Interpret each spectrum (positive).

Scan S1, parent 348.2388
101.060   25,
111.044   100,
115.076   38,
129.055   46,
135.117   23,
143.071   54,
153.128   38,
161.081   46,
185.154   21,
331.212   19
C17H34NO6+; most likely C17H30O6 as [M+NH4]+. No structure assigned. Likely class: Fatty Acyls. It comes off at 9.7 min.
Assigned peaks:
  m/z 101.060 C5H9O2+
  m/z 111.044 C6H7O2+
  m/z 115.076 C6H11O2+
  m/z 129.055 C6H9O3+
  m/z 135.117 C10H15+
  m/z 143.071 C7H11O3+
  m/z 153.128 C10H17O+
  m/z 161.081 C7H13O4+
  m/z 185.154 C11H21O2+
  m/z 331.212 C17H31O6+ (NH3 lost)

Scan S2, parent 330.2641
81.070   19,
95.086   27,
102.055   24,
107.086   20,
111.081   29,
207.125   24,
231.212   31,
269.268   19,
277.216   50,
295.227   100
Composition C18H36NO4+; not identified further. It comes off at 9.8 min.
Assigned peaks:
  m/z 81.070 C6H9+
  m/z 95.086 C7H11+
  m/z 107.086 C8H11+
  m/z 111.081 C7H11O+
  m/z 231.212 C17H27+ (CH9NO4 lost)
  m/z 277.216 C18H29O2+ (2 H2O + NH3 lost)
  m/z 295.227 C18H31O3+ (H2O + NH3 lost)

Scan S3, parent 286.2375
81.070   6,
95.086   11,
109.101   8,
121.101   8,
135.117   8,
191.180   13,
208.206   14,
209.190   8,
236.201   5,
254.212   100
C16H32NO3+; most likely C16H31NO3 as [M+H]+. No structure assigned. It comes off at 10.0 min.
Assigned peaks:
  m/z 81.070 C6H9+
  m/z 95.086 C7H11+
  m/z 109.101 C8H13+
  m/z 121.101 C9H13+
  m/z 135.117 C10H15+
  m/z 191.180 C14H23+ (C2H9NO3 lost)
  m/z 208.206 C14H26N+ (C2H6O3 lost)
  m/z 209.190 C14H25O+ (C2H7NO2 lost)
  m/z 236.201 C15H26NO+ (CH6O2 lost)
  m/z 254.212 C15H28NO2+ (CH4O lost)

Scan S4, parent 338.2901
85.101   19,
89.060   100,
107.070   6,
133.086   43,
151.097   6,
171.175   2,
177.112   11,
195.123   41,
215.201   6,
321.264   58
C17H40NO5+; most likely C17H36O5 as [M+NH4]+. No structure assigned. Likely class: Organooxygen compounds. It comes off at 10.0 min.
Candidates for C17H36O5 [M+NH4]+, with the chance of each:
  34% 2-[2-[2-(2-nonoxyethoxy)ethoxy]ethoxy]ethanol, CCCCCCCCCOCCOCCOCCOCCO
  6% 2-[2-[2-[2-(7-methyloctoxy)ethoxy]ethoxy]ethoxy]ethanol, CC(C)CCCCCCOCCOCCOCCOCCO
  60% not listed
Assigned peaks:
  m/z 85.101 C6H13+
  m/z 107.070 C4H11O3+
  m/z 151.097 C6H15O4+
  m/z 195.123 C8H19O5+
  m/z 321.264 C17H37O5+ (NH3 lost)

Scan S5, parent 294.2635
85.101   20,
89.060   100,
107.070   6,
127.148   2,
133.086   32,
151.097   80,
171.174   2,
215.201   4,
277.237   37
C15H36NO4+; most likely C15H32O4 as [M+NH4]+. No structure assigned. Likely class: Organooxygen compounds. It comes off at 10.0 min.
Candidates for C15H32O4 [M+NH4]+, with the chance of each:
  45% 2-[2-(2-nonoxyethoxy)ethoxy]ethanol, CCCCCCCCCOCCOCCOCCO
  4% 2-[2-[2-(7-methyloctoxy)ethoxy]ethoxy]ethanol, CC(C)CCCCCCOCCOCCOCCO
  51% not listed
Assigned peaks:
  m/z 85.101 C6H13+
  m/z 107.070 C4H11O3+
  m/z 151.097 C6H15O4+
  m/z 277.237 C15H33O4+ (NH3 lost)

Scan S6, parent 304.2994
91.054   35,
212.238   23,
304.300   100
[M]+ of C21H38N: Benzododecinium, CCCCCCCCCCCC[N+](C)(C)Cc1ccccc1, or an isomer much like it. It comes off at 10.0 min.
Candidates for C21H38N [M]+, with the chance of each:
  97% Benzododecinium, CCCCCCCCCCCC[N+](C)(C)Cc1ccccc1
  3% not listed
Assigned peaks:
  m/z 91.054 C7H7+
  m/z 212.238 C14H30N+ (C7H8 lost)
  m/z 304.300 C21H38N+ (precursor)

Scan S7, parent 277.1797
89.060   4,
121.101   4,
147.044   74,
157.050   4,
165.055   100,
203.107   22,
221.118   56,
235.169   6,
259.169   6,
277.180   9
Composition C17H25O3+; not identified further. It comes off at 10.1 min.
Assigned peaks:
  m/z 121.101 C9H13+
  m/z 147.044 C9H7O2+
  m/z 165.055 C9H9O3+
  m/z 203.107 C13H15O2+ (C4H10O lost)
  m/z 221.118 C13H17O3+ (C4H8 lost)
  m/z 235.169 C15H23O2+ (C2H2O lost)
  m/z 259.169 C17H23O2+ (H2O lost)
  m/z 277.180 C17H25O3+ (precursor)

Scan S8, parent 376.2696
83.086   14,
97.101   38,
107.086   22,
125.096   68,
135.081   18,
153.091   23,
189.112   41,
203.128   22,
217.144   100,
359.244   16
C19H38NO6+; most likely C19H34O6 as [M+NH4]+. No structure assigned. It comes off at 10.2 min.
Candidates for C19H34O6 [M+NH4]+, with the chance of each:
  17% CCOC(=O)CCCCCCCC(=O)OCCCCCCCC(=O)O (in silico)
  3% CCOC(=O)CCCCCCCOC(=O)CCCCCCCC(=O)O (in silico)
  80% not listed
Assigned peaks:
  m/z 83.086 C6H11+
  m/z 97.101 C7H13+
  m/z 107.086 C8H11+
  m/z 125.096 C8H13O+
  m/z 135.081 C9H11O+
  m/z 153.091 C9H13O2+
  m/z 189.112 C9H17O4+
  m/z 203.128 C10H19O4+
  m/z 217.144 C11H21O4+
  m/z 359.244 C19H35O6+ (NH3 lost)

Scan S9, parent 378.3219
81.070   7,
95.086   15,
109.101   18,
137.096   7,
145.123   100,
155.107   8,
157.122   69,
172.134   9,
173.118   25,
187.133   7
Composition C20H44NO5+; not identified further. Another ion of the same compound would help confirm this. It comes off at 10.3 min.
Assigned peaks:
  m/z 81.070 C6H9+
  m/z 95.086 C7H11+
  m/z 109.101 C8H13+
  m/z 137.096 C9H13O+
  m/z 145.123 C8H17O2+
  m/z 155.107 C9H15O2+
  m/z 157.122 C9H17O2+
  m/z 172.134 C9H18NO2+
  m/z 173.118 C9H17O3+
  m/z 187.133 C10H19O3+

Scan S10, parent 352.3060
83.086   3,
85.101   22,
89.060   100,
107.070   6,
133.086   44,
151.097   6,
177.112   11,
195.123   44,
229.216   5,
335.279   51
C18H42NO5+; most likely C18H38O5 as [M+NH4]+. No structure assigned. It comes off at 10.3 min.
Candidates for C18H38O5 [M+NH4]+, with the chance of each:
  37% 2-[2-[2-(2-decoxyethoxy)ethoxy]ethoxy]ethanol, CCCCCCCCCCOCCOCCOCCOCCO
  5% 2-[2-[2-[2-(8-methylnonoxy)ethoxy]ethoxy]ethoxy]ethanol, CC(C)CCCCCCCOCCOCCOCCOCCO
  58% not listed
Assigned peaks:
  m/z 85.101 C6H13+
  m/z 107.070 C4H11O3+
  m/z 151.097 C6H15O4+
  m/z 195.123 C8H19O5+
  m/z 335.279 C18H39O5+ (NH3 lost)

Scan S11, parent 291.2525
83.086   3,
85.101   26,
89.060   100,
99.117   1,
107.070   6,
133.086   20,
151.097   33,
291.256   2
C16H35O4+; most likely C16H34O4 as [M+H]+. No structure assigned. Likely class: Organooxygen compounds. It comes off at 10.4 min.
Candidates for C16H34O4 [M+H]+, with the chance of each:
  30% 2-[2-(2-decoxyethoxy)ethoxy]ethanol, CCCCCCCCCCOCCOCCOCCO
  16% 2-[2-[2-(8-methylnonoxy)ethoxy]ethoxy]ethanol, CC(C)CCCCCCCOCCOCCOCCO
  6% 2-[2-[2-(7-methylnonoxy)ethoxy]ethoxy]ethanol, CCC(C)CCCCCCOCCOCCOCCO
  6% 2-[2-[2-(3-methylnonoxy)ethoxy]ethoxy]ethanol, CCCCCCC(C)CCOCCOCCOCCO
  42% not listed
Assigned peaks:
  m/z 85.101 C6H13+
  m/z 107.070 C4H11O3+
  m/z 151.097 C6H15O4+
  m/z 291.256 C16H35O4+ (precursor)

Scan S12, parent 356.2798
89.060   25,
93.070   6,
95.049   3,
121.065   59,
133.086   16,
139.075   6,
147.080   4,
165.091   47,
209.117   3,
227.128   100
Composition C20H38NO4+; not identified further. Likely class: Benzene and substituted derivatives. It comes off at 10.4 min.
Assigned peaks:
  m/z 93.070 C7H9+
  m/z 121.065 C8H9O+
  m/z 139.075 C8H11O2+
  m/z 165.091 C10H13O2+
  m/z 227.128 C12H19O4+

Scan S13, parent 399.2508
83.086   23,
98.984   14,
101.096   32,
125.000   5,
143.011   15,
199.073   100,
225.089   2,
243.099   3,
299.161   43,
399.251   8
Tri(butoxyethyl)phosphate, C18H39O7P, [M+H]+, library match (level 2). SMILES CCCCOCCOP(=O)(OCCOCCCC)OCCOCCCC. (Organic phosphoric acids and derivatives). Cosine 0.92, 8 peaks. It comes off at 10.4 min.
Assigned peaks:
  m/z 83.086 C6H11+
  m/z 98.984 H4O4P+
  m/z 101.096 C6H13O+ (*CCOCCCC)
  m/z 125.000 C2H6O4P+
  m/z 143.011 C2H8O5P+
  m/z 199.073 C6H16O5P+
  m/z 225.089 C8H18O5P+
  m/z 243.099 C8H20O6P+
  m/z 299.161 C12H28O6P+ (*OP(=O)(OCCOCCCC)OCCOCCCC)
  m/z 399.251 C18H40O7P+ (precursor)

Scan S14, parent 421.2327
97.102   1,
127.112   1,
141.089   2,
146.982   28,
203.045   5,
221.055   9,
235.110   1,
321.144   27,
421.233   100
C18H39NaO7P+; most likely C18H39O7P as [M+Na]+. No structure assigned. It comes off at 10.4 min.
Candidates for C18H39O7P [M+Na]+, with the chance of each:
  17% Tri(butoxyethyl)phosphate, CCCCOCCOP(=O)(OCCOCCCC)OCCOCCCC
  83% not listed
Assigned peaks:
  m/z 141.089 C6H14NaO2+
  m/z 146.982 C2H5NaO4P+
  m/z 203.045 C6H13NaO4P+
  m/z 221.055 C6H15NaO5P+
  m/z 321.144 C12H27NaO6P+
  m/z 421.233 C18H39NaO7P+ (precursor)

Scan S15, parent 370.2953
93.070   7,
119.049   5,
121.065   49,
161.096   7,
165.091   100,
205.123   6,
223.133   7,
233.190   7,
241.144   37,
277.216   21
C21H40NO4+; most likely C21H36O4 as [M+NH4]+. No structure assigned. It comes off at 10.6 min.
Assigned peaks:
  m/z 93.070 C7H9+
  m/z 119.049 C8H7O+
  m/z 121.065 C8H9O+
  m/z 161.096 C11H13O+
  m/z 165.091 C10H13O2+
  m/z 241.144 C13H21O4+
  m/z 277.216 C18H29O2+ (C3H11NO2 lost)

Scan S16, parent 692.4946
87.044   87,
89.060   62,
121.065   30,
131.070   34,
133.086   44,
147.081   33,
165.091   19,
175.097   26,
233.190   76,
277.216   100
C36H70NO11+; most likely C36H66O11 as [M+NH4]+. No structure assigned. It comes off at 10.6 min.
Candidates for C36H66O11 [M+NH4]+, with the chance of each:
  10% CCCCCCCCCc1ccc(OCCOCCOCCOCCOCCOCCOCCOCCOCCOCCOC)cc1
  90% not listed
Assigned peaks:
  m/z 87.044 C4H7O2+
  m/z 89.060 C4H9O2+
  m/z 121.065 C8H9O+
  m/z 131.070 C6H11O3+
  m/z 133.086 C6H13O3+
  m/z 147.081 C10H11O+
  m/z 165.091 C10H13O2+
  m/z 175.097 C8H15O4+
  m/z 233.190 C16H25O+
  m/z 277.216 C18H29O2+

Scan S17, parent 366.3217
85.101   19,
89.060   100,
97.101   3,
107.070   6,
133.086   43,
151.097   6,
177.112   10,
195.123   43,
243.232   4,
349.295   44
C19H44NO5+; most likely C19H40O5 as [M+NH4]+. No structure assigned. Likely class: Organooxygen compounds. It comes off at 10.6 min.
Candidates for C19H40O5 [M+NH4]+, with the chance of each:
  49% 2-[2-[2-(2-undecoxyethoxy)ethoxy]ethoxy]ethanol, CCCCCCCCCCCOCCOCCOCCOCCO
  51% not listed
Assigned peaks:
  m/z 85.101 C6H13+
  m/z 107.070 C4H11O3+
  m/z 151.097 C6H15O4+
  m/z 195.123 C8H19O5+
  m/z 349.295 C19H41O5+ (NH3 lost)

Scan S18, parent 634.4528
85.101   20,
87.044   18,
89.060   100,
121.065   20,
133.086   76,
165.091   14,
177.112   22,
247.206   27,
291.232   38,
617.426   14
[M+NH4]+ of Nonoxynol-9 (C33H60O10); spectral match. CCCCCCCCCc1ccc(OCCOCCOCCOCCOCCOCCOCCOCCOCCO)cc1. Compound class: Benzenoids / Phenol ethers. It comes off at 10.6 min.
Assigned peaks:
  m/z 85.101 C6H13+ (*CCCCCC)
  m/z 87.044 C4H7O2+
  m/z 89.060 C4H9O2+ (*CCOCCO)
  m/z 121.065 C8H9O+
  m/z 133.086 C6H13O3+ (*CCOCCOCCO)
  m/z 165.091 C10H13O2+
  m/z 177.112 C8H17O4+ (*CCOCCOCCOCCO)
  m/z 247.206 C17H27O+ (*CCOc1ccc(CCCCCCCCC)cc1)
  m/z 291.232 C19H31O2+ (*CCOCCOc1ccc(CCCCCCCCC)cc1)
  m/z 617.426 C33H61O10+ (NH3 lost)

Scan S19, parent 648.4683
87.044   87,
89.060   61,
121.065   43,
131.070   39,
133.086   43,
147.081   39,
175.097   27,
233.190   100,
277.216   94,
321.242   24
C34H66NO10+; most likely C34H62O10 as [M+NH4]+. No structure assigned. It comes off at 10.7 min.
Assigned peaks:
  m/z 87.044 C4H7O2+
  m/z 121.065 C8H9O+
  m/z 131.070 C6H11O3+
  m/z 147.081 C10H11O+
  m/z 175.097 C8H15O4+
  m/z 233.190 C16H25O+
  m/z 277.216 C18H29O2+
  m/z 321.242 C20H33O3+

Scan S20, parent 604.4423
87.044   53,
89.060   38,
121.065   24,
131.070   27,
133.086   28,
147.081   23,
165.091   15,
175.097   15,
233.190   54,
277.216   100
C32H62NO9+; most likely C32H58O9 as [M+NH4]+. No structure assigned. It comes off at 10.7 min.
Assigned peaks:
  m/z 87.044 C4H7O2+
  m/z 121.065 C8H9O+
  m/z 131.070 C6H11O3+
  m/z 147.081 C10H11O+
  m/z 165.091 C10H13O2+
  m/z 175.097 C8H15O4+
  m/z 233.190 C16H25O+
  m/z 277.216 C18H29O2+

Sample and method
Acquired on: Q-Exactive
Study design: Non-targeted LC-MS/MS of dissolved organic matter extracts from seawater at a pier. Runs appear to cover different sample volumes or extraction amounts (100, 500, 1000, 1L1g) with five replicates each plus blanks.
Run type: blank
Method: Q-Exactive LC-MS/MS
Title: DOM Scripps Pier - 02162016
Keywords: dissolved organic matter, metabolomics, non-targted LC-MS/MS
Repository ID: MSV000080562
